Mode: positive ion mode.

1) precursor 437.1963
69.0707 ... 12.7 = C5H9+, 71.0420 ... 2.0, 105.0702 ... 2.2, 119.0493 ... 2.0, 121.0654 ... 5.2 = C8H9O+,
133.0651 ... 10.2 = C9H9O+, 151.0753 ... 2.4, 161.0599 ... 30.6 = C10H9O2+, 181.0136 ... 3.3, 189.0548 ... 4.0 = C11H9O3+,
193.0132 ... 5.0 = C9H5O5+, 193.0498 ... 3.4, 207.0651 ... 2.5, 217.0503 ... 2.0, 219.0290 ... 4.6 = C11H7O5+,
235.0602 ... 100.0 = C12H11O5+, 236.0627 ... 2.2, 237.0385 ... 2.2, 253.0711 ... 2.6, 369.1337 ... 32.8 = C21H21O6+ (loss of C5H8)
Interpretation: Best ion formula, uncertain: C26H29O6+. Estimated probability 0.78. Energy setting: 27.5.

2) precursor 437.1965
67.0551 ... 19.8 = C5H7+, 69.0708 ... 15.3 = C5H9+, 79.0550 ... 10.6 = C6H7+, 81.0706 ... 11.0 = C6H9+, 93.0704 ... 11.2 = C7H9+,
97.0654 ... 10.3 = C6H9O+, 105.0704 ... 14.7 = C8H9+, 109.1018 ... 10.5 = C8H13+, 121.0652 ... 30.0 = C8H9O+, 133.0650 ... 36.0 = C9H9O+,
135.0807 ... 12.8 = C9H11O+, 161.0600 ... 100.0 = C10H9O2+, 171.1168 ... 10.5 = C13H15+, 179.0341 ... 10.4 = C9H7O4+, 189.1275 ... 15.6 = C13H17O+,
199.1117 ... 10.4 = C14H15O+, 217.1228 ... 15.0 = C14H17O2+, 285.1121 ... 33.4 = C17H17O4+, 303.1229 ... 68.8 = C17H19O5+, 321.1337 ... 12.1 = C17H21O6+,
419.1875 ... 12.4, 437.1955 ... 17.7 = C26H29O6+ precursor
Interpretation: The ion is C26H29O6+. Estimated probability 0.99. Energy setting: 27.5.

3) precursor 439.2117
69.0707 ... 8.5 = C5H9+, 109.0289 ... 8.8 = C6H5O2+, 117.0704 ... 6.3 = C9H9+, 121.0653 ... 7.3 = C8H9O+, 135.0807 ... 46.4 = C9H11O+,
161.0231 ... 6.0 = C9H5O3+, 161.0597 ... 8.7 = C10H9O2+, 167.0344 ... 9.6 = C8H7O4+, 177.0185 ... 16.8 = C9H5O4+, 189.0184 ... 35.9,
189.0547 ... 17.4 = C11H9O3+, 195.0292 ... 18.0 = C9H7O5+, 207.0290 ... 14.4 = C10H7O5+, 219.0649 ... 8.8 = C12H11O4+, 231.0654 ... 100.0 = C13H11O4+,
233.0801 ... 6.9, 249.0761 ... 51.4 = C13H13O5+, 287.1307 ... 6.3, 339.1243 ... 5.9, 363.1589 ... 14.4 = C23H23O4+ (loss of C3H8O2),
365.1386 ... 48.3 = C22H21O5+ (loss of C4H10O), 383.1488 ... 12.6 = C22H23O6+ (loss of C4H8)
Interpretation: The ion is C26H31O6+. Estimated probability 1.00. Energy setting: 27.5.

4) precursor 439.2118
57.0707 ... 2.8, 73.0656 ... 6.8 = C4H9O+, 81.0342 ... 4.4 = C5H5O+, 85.0655 ... 8.0 = C5H9O+, 99.0812 ... 3.3,
109.0289 ... 16.9 = C6H5O2+, 127.0756 ... 6.4 = C7H11O2+, 135.0806 ... 36.1 = C9H11O+, 165.0183 ... 21.9 = C8H5O4+, 177.0184 ... 35.4 = C9H5O4+,
183.0291 ... 5.8 = C8H7O5+, 189.0183 ... 23.1, 189.0551 ... 11.1 = C11H9O3+, 195.0291 ... 39.8 = C9H7O5+, 207.0288 ... 6.7 = C10H7O5+,
207.0659 ... 4.4 = C11H11O4+, 231.0654 ... 60.8 = C13H11O4+, 249.0761 ... 100.0 = C13H13O5+, 267.0865 ... 45.1 = C13H15O6+, 341.1390 ... 2.7,
383.1490 ... 92.3 = C22H23O6+ (loss of C4H8), 439.2118 ... 6.7 = C26H31O6+ precursor
Interpretation: The ion is C26H31O6+. Estimated probability 1.00. Energy setting: 27.5.

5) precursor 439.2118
67.0185 ... 2.5, 68.9979 ... 4.5 = C3HO2+, 69.0708 ... 3.0, 72.9497 ... 2.0, 83.0135 ... 19.8 = C4H3O2+,
121.0651 ... 3.7, 133.0648 ... 3.4, 135.0805 ... 17.2 = C9H11O+, 153.0189 ... 3.9, 161.0598 ... 20.9 = C10H9O2+,
181.0133 ... 100.0 = C8H5O5+, 189.0355 ... 2.4, 199.0239 ... 63.9 = C8H7O6+, 237.0759 ... 3.1, 305.1387 ... 2.9,
315.0864 ... 86.5 = C17H15O6+, 366.0290 ... 2.5, 371.1484 ... 4.1
Interpretation: Best ion formula, uncertain: C26H31O6+. Estimated probability 0.86. Energy setting: 27.5.

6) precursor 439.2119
93.0341 ... 3.6, 93.0704 ... 3.0, 107.0860 ... 3.9, 109.0288 ... 2.8, 117.0702 ... 3.7,
135.0806 ... 44.4 = C9H11O+, 161.0239 ... 3.6, 163.0752 ... 2.9, 177.0184 ... 6.6 = C9H5O4+, 189.0184 ... 37.2,
189.0546 ... 17.9 = C11H9O3+, 195.0292 ... 10.1 = C9H7O5+, 207.0289 ... 12.4 = C10H7O5+, 213.0549 ... 3.6, 231.0653 ... 100.0 = C13H11O4+,
233.0809 ... 3.0, 249.0761 ... 44.9 = C13H13O5+, 257.0815 ... 4.2 = C15H13O4+, 287.1279 ... 12.2 = C17H19O4+, 311.0921 ... 4.2 = C18H15O5+,
365.1387 ... 59.2 = C22H21O5+ (loss of C4H10O), 421.2006 ... 2.7
Interpretation: Likely formula C26H30O6 ([M+H]+, ion C26H31O6+). Estimated probability 0.83. Energy setting: 27.5.

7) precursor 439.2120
81.0342 ... 8.2 = C5H5O+, 109.0289 ... 23.7 = C6H5O2+, 121.0651 ... 6.0 = C8H9O+, 127.0758 ... 5.1 = C7H11O2+, 135.0806 ... 45.7 = C9H11O+,
165.0188 ... 11.9 = C8H5O4+, 177.0185 ... 62.2 = C9H5O4+, 189.0186 ... 20.2, 189.0552 ... 8.3 = C11H9O3+, 195.0291 ... 75.3 = C9H7O5+,
203.0336 ... 5.4 = C11H7O4+, 207.0290 ... 7.6 = C10H7O5+, 231.0655 ... 51.6 = C13H11O4+, 233.0809 ... 31.9 = C13H13O4+, 249.0761 ... 100.0 = C13H13O5+,
267.0866 ... 14.4 = C13H15O6+, 305.1393 ... 4.6 = C17H21O5+, 311.0919 ... 22.9 = C18H15O5+, 365.1377 ... 6.5, 367.1545 ... 18.2 = C22H23O5+ (loss of C4H8O),
383.1493 ... 90.4 = C22H23O6+ (loss of C4H8), 439.2137 ... 8.9 = C26H31O6+ precursor
Interpretation: The ion is C26H31O6+. Class: Flavonoids. Estimated probability 1.00. Energy setting: 27.5.

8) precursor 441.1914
67.0551 ... 8.7 = C5H7+, 68.9979 ... 6.6 = C3HO2+, 83.0135 ... 33.7 = C4H3O2+, 91.0549 ... 13.7 = C7H7+, 105.0339 ... 7.1 = C7H5O+,
119.0494 ... 17.5 = C8H7O+, 121.0651 ... 9.5 = C8H9O+, 145.0648 ... 8.6 = C10H9O+, 147.0443 ... 65.4 = C9H7O2+, 149.0237 ... 12.2 = C8H5O3+,
151.0396 ... 6.8 = C8H7O3+, 153.0187 ... 14.3 = C7H5O4+, 161.0235 ... 27.4 = C9H5O3+, 167.0339 ... 12.4 = C8H7O4+, 179.0342 ... 26.6 = C9H7O4+,
181.0133 ... 100.0 = C8H5O5+, 199.0240 ... 97.5 = C8H7O6+, 221.0810 ... 9.6 = C12H13O4+, 235.0601 ... 19.2 = C12H11O5+, 281.0808 ... 13.9 = C17H13O4+,
301.0708 ... 91.0 = C16H13O6+, 357.1337 ... 20.1 = C20H21O6+ (loss of C5H8O)
Interpretation: Likely formula C25H28O7 ([M+H]+, ion C25H29O7+). Estimated probability 0.92. Energy setting: 27.5.

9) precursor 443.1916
69.0344 ... 31.5 = C4H5O+, 79.0550 ... 53.4 = C6H7+, 81.0342 ... 29.8 = C5H5O+, 81.0705 ... 14.7 = C6H9+, 83.0499 ... 15.4 = C5H7O+,
85.0291 ... 29.3 = C4H5O2+, 91.0550 ... 16.7 = C7H7+, 93.0705 ... 49.9 = C7H9+, 99.0445 ... 12.2 = C5H7O2+, 105.0703 ... 10.5 = C8H9+,
107.0862 ... 18.1 = C8H11+, 109.0289 ... 24.1 = C6H5O2+, 125.0602 ... 18.0 = C7H9O2+, 127.0393 ... 58.7 = C6H7O3+, 133.1015 ... 15.5 = C10H13+,
135.1170 ... 100.0 = C10H15+, 139.0756 ... 12.5 = C8H11O2+, 149.1329 ... 10.4 = C11H17+, 177.1276 ... 14.4 = C12H17O+, 195.1385 ... 22.8 = C12H19O2+,
231.0509 ... 10.3 = C9H11O7+, 443.1866 ... 15.8 = C21H31O10+ precursor
Interpretation: The ion is C21H31O10+. Estimated probability 0.97. Energy setting: 27.5.

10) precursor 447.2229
57.0344 ... 23.2 = C3H5O+, 61.0293 ... 61.5 = C2H5O2+, 67.0551 ... 26.9 = C5H7+, 69.0344 ... 26.8 = C4H5O+, 73.0292 ... 25.1 = C3H5O2+,
81.0344 ... 21.5 = C5H5O+, 81.0706 ... 90.6 = C6H9+, 85.0291 ... 53.5 = C4H5O2+, 91.0396 ... 34.8 = C3H7O3+, 91.0549 ... 24.6 = C7H7+,
95.0861 ... 17.6 = C7H11+, 97.0290 ... 38.1 = C5H5O2+, 105.0704 ... 39.1 = C8H9+, 119.0858 ... 34.0 = C9H11+, 121.1016 ... 23.3 = C9H13+,
123.1172 ... 28.7 = C9H15+, 127.0391 ... 24.4 = C6H7O3+, 147.1170 ... 100.0 = C11H15+, 165.1278 ... 60.4 = C11H17O+, 229.1431 ... 23.9 = C12H21O4+,
267.1592 ... 33.5 = C15H23O4+, 285.1698 ... 65.7 = C15H25O5+
Interpretation: The ion is C21H35O10+. Estimated probability 0.99. Energy setting: 27.5.

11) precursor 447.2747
55.0552 ... 33.0 = C4H7+, 67.0551 ... 61.6 = C5H7+, 79.0550 ... 61.0 = C6H7+, 81.0342 ... 89.3 = C5H5O+, 81.0706 ... 44.2 = C6H9+,
83.0863 ... 20.0 = C6H11+, 91.0548 ... 49.2 = C7H7+, 93.0705 ... 56.9 = C7H9+, 95.0498 ... 45.9 = C6H7O+, 95.0863 ... 17.4 = C7H11+,
97.1017 ... 17.2 = C7H13+, 105.0705 ... 28.8 = C8H9+, 107.0498 ... 15.5 = C7H7O+, 107.0860 ... 33.2 = C8H11+, 119.0858 ... 20.4 = C9H11+,
129.0700 ... 18.4 = C10H9+, 131.0857 ... 19.6 = C10H11+, 135.1170 ... 39.5 = C10H15+, 145.1015 ... 14.9 = C11H13+, 193.1225 ... 31.1 = C12H17O2+,
355.2268 ... 19.7 = C23H31O3+ (loss of C3H8O3), 447.2744 ... 100.0 = C26H39O6+ precursor
Interpretation: The ion is C26H39O6+. Estimated probability 0.99. Energy setting: 27.5.

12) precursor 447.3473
57.0708 ... 6.5 = C4H9+, 71.0864 ... 5.0 = C5H11+, 81.0705 ... 2.6 = C6H9+, 85.1016 ... 1.5 = C6H13+, 99.0082 ... 11.5 = C4H3O3+,
99.0445 ... 1.9 = C5H7O2+, 113.0238 ... 1.8 = C5H5O3+, 153.0546 ... 2.5 = C8H9O3+, 163.0754 ... 2.4 = C10H11O2+, 177.0909 ... 1.7 = C11H13O2+,
181.0497 ... 15.5 = C9H9O4+, 195.0654 ... 31.8 = C10H11O4+, 209.0812 ... 16.5 = C11H13O4+, 223.0969 ... 15.2 = C12H15O4+, 237.1125 ... 11.7 = C13H17O4+,
251.1283 ... 9.1 = C14H19O4+, 265.1435 ... 4.3 = C15H21O4+, 279.1600 ... 1.6 = C16H23O4+, 293.1748 ... 2.4 = C17H25O4+, 307.1920 ... 1.8,
321.2069 ... 1.6 = C19H29O4+, 447.3472 ... 100.0 = C28H47O4+ precursor
Interpretation: The ion is C28H47O4+. Estimated probability 0.93. Energy setting: 27.5.
Chance of each structure for C28H46O4 [M+H]+: CCCCCCCCCCCCCCCCCC1CC(=O)c2c(O)c(C)c(O)c(C)c2O1 0.07 | CCCCC=CCCCCCCCCCCCCCCCC1=C(O)C(=O)C(C)=C(O)C1=O 0.03 | CCCCC=CCCCCCCCCCCCCCCCCC1=C(O)C(=O)C=C(O)C1=O (in silico) 0.03 | none of these 0.87

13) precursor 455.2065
67.0551 ... 10.3 = C5H7+, 69.0708 ... 10.5 = C5H9+, 71.0499 ... 18.8 = C4H7O+, 81.0706 ... 30.6 = C6H9+, 93.0705 ... 18.0 = C7H9+,
113.0601 ... 24.8 = C6H9O2+, 121.0650 ... 20.3 = C8H9O+, 133.0650 ... 28.9 = C9H9O+, 135.0808 ... 10.9 = C9H11O+, 149.0597 ... 15.5 = C9H9O2+,
151.0755 ... 17.8 = C9H11O2+, 161.0598 ... 89.4 = C10H9O2+, 191.0703 ... 39.1 = C11H11O3+, 207.1384 ... 21.3 = C13H19O2+, 233.0808 ... 22.1 = C13H13O4+,
235.0603 ... 35.8 = C12H11O5+, 303.1226 ... 27.5 = C17H19O5+, 321.1333 ... 100.0 = C17H21O6+, 339.1443 ... 22.7 = C17H23O7+, 351.1228 ... 13.4 = C21H19O5+,
437.1972 ... 10.8 = C26H29O6+ (loss of H2O), 455.2069 ... 15.3 = C26H31O7+ precursor
Interpretation: The ion is C26H31O7+. Estimated probability 0.98. Energy setting: 27.5.

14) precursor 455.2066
68.9979 ... 3.7, 79.0549 ... 4.6 = C6H7+, 93.0704 ... 3.5, 105.0704 ... 4.4 = C8H9+, 113.0602 ... 9.2 = C6H9O2+,
118.0416 ... 3.6, 133.0650 ... 34.1 = C9H9O+, 135.0806 ... 4.3 = C9H11O+, 151.0756 ... 5.0 = C9H11O2+, 161.0599 ... 100.0 = C10H9O2+,
179.0704 ... 5.6 = C10H11O3+, 195.0286 ... 3.6, 203.0704 ... 19.3 = C12H11O3+, 205.0497 ... 4.9 = C11H9O4+, 233.0812 ... 4.9 = C13H13O4+,
235.0604 ... 3.6, 235.1332 ... 6.1 = C14H19O3+, 247.0601 ... 6.0 = C13H11O5+, 253.1436 ... 11.9 = C14H21O4+, 265.0706 ... 5.9 = C13H13O6+,
303.1228 ... 5.1 = C17H19O5+, 399.1441 ... 11.7 = C22H23O7+ (loss of C4H8)
Interpretation: The ion is C26H31O7+. Estimated probability 0.93. Energy setting: 27.5.

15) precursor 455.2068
55.0187 ... 4.5 = C3H3O+, 83.0135 ... 8.7 = C4H3O2+, 113.0602 ... 13.8 = C6H9O2+, 133.0651 ... 18.7 = C9H9O+, 135.0809 ... 4.8 = C9H11O+,
147.0444 ... 5.3 = C9H7O2+, 151.0756 ... 75.4 = C9H11O2+, 161.0600 ... 11.6 = C10H9O2+, 169.0133 ... 14.8 = C7H5O5+, 177.0187 ... 4.7 = C9H5O4+,
181.0132 ... 7.8 = C8H5O5+, 205.0497 ... 8.5 = C11H9O4+, 229.0497 ... 19.7 = C13H9O4+, 233.0814 ... 5.2 = C13H13O4+, 237.0756 ... 4.6 = C12H13O5+,
247.0604 ... 41.7 = C13H11O5+, 265.0710 ... 51.2 = C13H13O6+, 283.0815 ... 9.5 = C13H15O7+, 285.1120 ... 10.3 = C17H17O4+, 303.1229 ... 13.5 = C17H19O5+,
321.1335 ... 100.0 = C17H21O6+, 455.2074 ... 6.4 = C26H31O7+ precursor
Interpretation: The ion is C26H31O7+. Estimated probability 0.98. Energy setting: 27.5.

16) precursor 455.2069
71.0500 ... 11.7 = C4H7O+, 83.0135 ... 8.9 = C4H3O2+, 105.0704 ... 9.4 = C8H9+, 113.0600 ... 11.7 = C6H9O2+, 133.0650 ... 42.0 = C9H9O+,
135.0805 ... 11.7 = C9H11O+, 151.0755 ... 43.6 = C9H11O2+, 161.0599 ... 36.6 = C10H9O2+, 169.0135 ... 16.5 = C7H5O5+, 195.0286 ... 10.0 = C9H7O5+,
205.0494 ... 8.8 = C11H9O4+, 229.0500 ... 26.0 = C13H9O4+, 231.0655 ... 14.5 = C13H11O4+, 233.0811 ... 17.8 = C13H13O4+, 235.0604 ... 12.2 = C12H11O5+,
247.0605 ... 39.9 = C13H11O5+, 265.0709 ... 43.3 = C13H13O6+, 283.0812 ... 21.6 = C13H15O7+, 285.1124 ... 25.5 = C17H17O4+, 303.1230 ... 47.6 = C17H19O5+,
321.1334 ... 100.0 = C17H21O6+, 455.2077 ... 10.4 = C26H31O7+ precursor
Interpretation: The ion is C26H31O7+. Estimated probability 0.98. Energy setting: 27.5.

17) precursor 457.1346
121.0288 ... 34.1 = C7H5O2+, 193.0499 ... 26.4 = C10H9O4+, 205.0497 ... 27.7 = C11H9O4+, 217.0497 ... 24.5 = C12H9O4+, 219.0654 ... 28.4 = C12H11O4+,
247.0604 ... 100.0 = C13H11O5+, 259.0605 ... 66.0 = C14H11O5+, 271.0602 ... 33.7, 273.0756 ... 26.4 = C15H13O5+, 289.0711 ... 36.1 = C15H13O6+,
295.0595 ... 26.2, 297.0757 ... 24.9 = C17H13O5+, 301.0709 ... 83.6, 313.0700 ... 76.8, 325.0639 ... 99.7,
325.0946 ... 24.8, 337.0695 ... 38.0, 343.0814 ... 57.7 = C18H15O7+, 361.0923 ... 42.5 = C18H17O8+ (loss of C2H8O4), 379.0851 ... 37.4,
391.1049 ... 32.9, 439.1121 ... 25.4
Interpretation: The ion is C20H25O12+. Estimated probability 0.99. Energy setting: 27.5.

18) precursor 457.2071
69.0344 ... 51.9 = C4H5O+, 81.0705 ... 7.4 = C6H9+, 85.0291 ... 21.9 = C4H5O2+, 87.0084 ... 11.4 = C3H3O3+, 95.0861 ... 11.9 = C7H11+,
97.0288 ... 8.2 = C5H5O2+, 105.0186 ... 6.2 = C3H5O4+, 105.0702 ... 7.5 = C8H9+, 107.0861 ... 16.5 = C8H11+, 109.0651 ... 7.3 = C7H9O+,
121.1015 ... 16.5 = C9H13+, 123.1171 ... 6.5 = C9H15+, 125.0965 ... 21.3 = C8H13O+, 127.0391 ... 10.6 = C6H7O3+, 131.0859 ... 8.2 = C10H11+,
133.1013 ... 7.5 = C10H13+, 135.0807 ... 15.7 = C9H11O+, 149.0958 ... 11.5 = C10H13O+, 153.0908 ... 7.4 = C9H13O2+, 173.1328 ... 25.8 = C13H17+,
191.1432 ... 100.0 = C13H19O+, 209.1538 ... 95.5 = C13H21O2+
Interpretation: Likely formula C22H32O10 ([M+H]+, ion C22H33O10+). Estimated probability 0.93. Energy setting: 27.5.
Chance of each structure for C22H32O10 [M+H]+: CC1=CC(=O)CC(C)(C)C1C=CC(C)OC1OC(COC(=O)CC(=O)O)C(O)C(O)C1O (in silico) 0.14 | none of these 0.86

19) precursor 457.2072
69.0344 ... 19.1 = C4H5O+, 81.0343 ... 24.2 = C5H5O+, 81.0707 ... 13.6 = C6H9+, 85.0291 ... 48.0 = C4H5O2+, 87.0085 ... 17.8 = C3H3O3+,
91.0549 ... 14.9 = C7H7+, 97.0290 ... 24.0 = C5H5O2+, 99.0446 ... 11.6 = C5H7O2+, 105.0187 ... 18.0 = C3H5O4+, 105.0705 ... 26.4 = C8H9+,
109.0288 ... 18.6 = C6H5O2+, 109.0653 ... 100.0 = C7H9O+, 119.0859 ... 12.4 = C9H11+, 127.0393 ... 31.5 = C6H7O3+, 131.0857 ... 23.6 = C10H11+,
133.1014 ... 82.0 = C10H13+, 135.0806 ... 43.9 = C9H11O+, 145.0496 ... 15.2 = C6H9O4+, 159.0290 ... 13.8 = C6H7O5+, 173.1328 ... 58.2 = C13H17+,
191.1432 ... 94.9 = C13H19O+, 209.1535 ... 20.8 = C13H21O2+
Interpretation: The ion is C22H33O10+. Estimated probability 0.99. Energy setting: 27.5.

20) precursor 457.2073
69.0343 ... 21.2 = C4H5O+, 81.0341 ... 22.6 = C5H5O+, 85.0292 ... 46.3 = C4H5O2+, 87.0083 ... 20.0 = C3H3O3+, 91.0549 ... 13.0 = C7H7+,
93.0705 ... 13.4 = C7H9+, 97.0290 ... 16.0 = C5H5O2+, 99.0447 ... 13.4 = C5H7O2+, 105.0188 ... 14.7 = C3H5O4+, 105.0704 ... 38.6 = C8H9+,
109.0289 ... 21.1 = C6H5O2+, 109.0653 ... 87.1 = C7H9O+, 119.0857 ... 13.7 = C9H11+, 127.0392 ... 38.4 = C6H7O3+, 131.0855 ... 34.7 = C10H11+,
133.1014 ... 88.2 = C10H13+, 135.0805 ... 35.1 = C9H11O+, 145.0496 ... 14.1 = C6H9O4+, 145.1012 ... 16.9 = C11H13+, 173.1328 ... 89.8 = C13H17+,
191.1432 ... 100.0 = C13H19O+, 209.1535 ... 18.0 = C13H21O2+
Interpretation: The ion is C22H33O10+. Estimated probability 1.00. Energy setting: 27.5.

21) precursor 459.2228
67.0551 ... 8.4 = C5H7+, 69.0343 ... 14.4 = C4H5O+, 81.0343 ... 14.7 = C5H5O+, 81.0707 ... 8.2 = C6H9+, 85.0291 ... 21.7 = C4H5O2+,
87.0084 ... 10.8 = C3H3O3+, 93.0705 ... 13.1 = C7H9+, 95.0861 ... 12.8 = C7H11+, 97.0290 ... 10.7 = C5H5O2+, 99.0810 ... 100.0 = C6H11O+,
105.0188 ... 8.6 = C3H5O4+, 107.0861 ... 9.8 = C8H11+, 109.0290 ... 14.2 = C6H5O2+, 109.1017 ... 18.6 = C8H13+, 127.0393 ... 23.6 = C6H7O3+,
135.1171 ... 13.5 = C10H15+, 137.0963 ... 8.3 = C9H13O+, 145.0497 ... 8.0 = C6H9O4+, 155.1069 ... 10.9 = C9H15O2+, 159.0290 ... 8.4 = C6H7O5+,
193.1589 ... 24.5 = C13H21O+, 211.1694 ... 22.6 = C13H23O2+
Interpretation: The ion is C22H35O10+. Estimated probability 0.96. Energy setting: 27.5.

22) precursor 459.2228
67.0551 ... 13.7 = C5H7+, 69.0343 ... 22.8 = C4H5O+, 81.0342 ... 20.4 = C5H5O+, 85.0291 ... 37.9 = C4H5O2+, 87.0083 ... 15.0 = C3H3O3+,
93.0705 ... 19.3 = C7H9+, 95.0861 ... 24.0 = C7H11+, 97.0290 ... 14.3 = C5H5O2+, 99.0447 ... 15.7 = C5H7O2+, 99.0810 ... 100.0 = C6H11O+,
107.0860 ... 15.8 = C8H11+, 109.0288 ... 20.3 = C6H5O2+, 109.1016 ... 28.6 = C8H13+, 119.0859 ... 12.4 = C9H11+, 127.0393 ... 28.8 = C6H7O3+,
133.1013 ... 15.8 = C10H13+, 135.1171 ... 25.5 = C10H15+, 145.0496 ... 12.0 = C6H9O4+, 155.1068 ... 28.3 = C9H15O2+, 175.1485 ... 14.5 = C13H19+,
193.1589 ... 30.9 = C13H21O+, 211.1695 ... 73.5 = C13H23O2+
Interpretation: The ion is C22H35O10+. Estimated probability 0.96. Energy setting: 27.5.

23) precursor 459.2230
69.0344 ... 4.3 = C4H5O+, 81.0343 ... 2.6, 81.0707 ... 7.3 = C6H9+, 85.0291 ... 7.2 = C4H5O2+, 87.0083 ... 3.3,
91.0546 ... 2.6, 93.0705 ... 4.9 = C7H9+, 95.0862 ... 9.1 = C7H11+, 97.0291 ... 3.6, 99.0810 ... 2.8,
105.0186 ... 3.2, 105.0703 ... 11.4 = C8H9+, 107.0860 ... 8.3 = C8H11+, 109.0289 ... 3.7, 119.0860 ... 36.2 = C9H11+,
127.0395 ... 5.3 = C6H7O3+, 133.1015 ... 49.5 = C10H13+, 135.1171 ... 9.4 = C10H15+, 147.1171 ... 2.5, 175.1484 ... 100.0 = C13H19+,
193.1591 ... 7.4 = C13H21O+, 211.1698 ... 4.1 = C13H23O2+
Interpretation: The ion is C22H35O10+. Estimated probability 0.99. Energy setting: 27.5.

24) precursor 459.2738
55.0552 ... 59.1 = C4H7+, 67.0551 ... 47.9 = C5H7+, 79.0550 ... 52.6 = C6H7+, 81.0706 ... 37.2 = C6H9+, 83.0863 ... 27.2 = C6H11+,
91.0549 ... 38.7 = C7H7+, 93.0705 ... 20.5 = C7H9+, 97.1018 ... 49.2 = C7H13+, 103.0548 ... 26.1 = C8H7+, 105.0704 ... 31.8 = C8H9+,
107.0860 ... 24.7 = C8H11+, 117.0703 ... 61.2 = C9H9+, 125.0965 ... 45.3 = C8H13O+, 129.0701 ... 27.8 = C10H9+, 131.0858 ... 41.2 = C10H11+,
189.1123 ... 28.2 = C9H17O4+, 215.1433 ... 100.0 = C15H19O+, 227.1277 ... 33.7 = C12H19O4+, 367.2272 ... 36.1 = C24H31O3+ (loss of C3H8O3), 385.2379 ... 24.0 = C24H33O4+ (loss of C3H6O2),
441.2641 ... 55.5 = C27H37O5+ (loss of H2O), 459.2748 ... 88.5 = C27H39O6+ precursor
Interpretation: The ion is C27H39O6+. Estimated probability 0.95. Energy setting: 27.5.

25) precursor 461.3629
55.0552 ... 40.5 = C4H7+, 57.0708 ... 66.2 = C4H9+, 67.0550 ... 23.1 = C5H7+, 69.0707 ... 63.2 = C5H9+, 71.0864 ... 48.6 = C5H11+,
81.0707 ... 100.0 = C6H9+, 83.0862 ... 45.2 = C6H11+, 85.1018 ... 26.6 = C6H13+, 93.0706 ... 28.3 = C7H9+, 95.0862 ... 54.1 = C7H11+,
97.1018 ... 39.8 = C7H13+, 99.0446 ... 22.2 = C5H7O2+, 107.0861 ... 20.3 = C8H11+, 109.1016 ... 35.0 = C8H13+, 111.1174 ... 27.1 = C8H15+,
121.1013 ... 23.7 = C9H13+, 127.0391 ... 60.1 = C6H7O3+, 137.0598 ... 78.8 = C8H9O2+, 173.0962 ... 32.8 = C12H13O+, 183.0654 ... 59.6 = C9H11O4+,
401.3417 ... 80.1 = C27H45O2+ (loss of C2H4O2), 419.3517 ... 19.2 = C27H47O3+ (loss of C2H2O)
Interpretation: The ion is C29H49O4+. Estimated probability 0.99. Energy setting: 27.5.

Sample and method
Source given for the study: Rhynchosia volubilis
Acquired on: Q Exactive
Data set: Reference metabolome of Rhynchosia volubilis, several tissues, redundant spectra removed
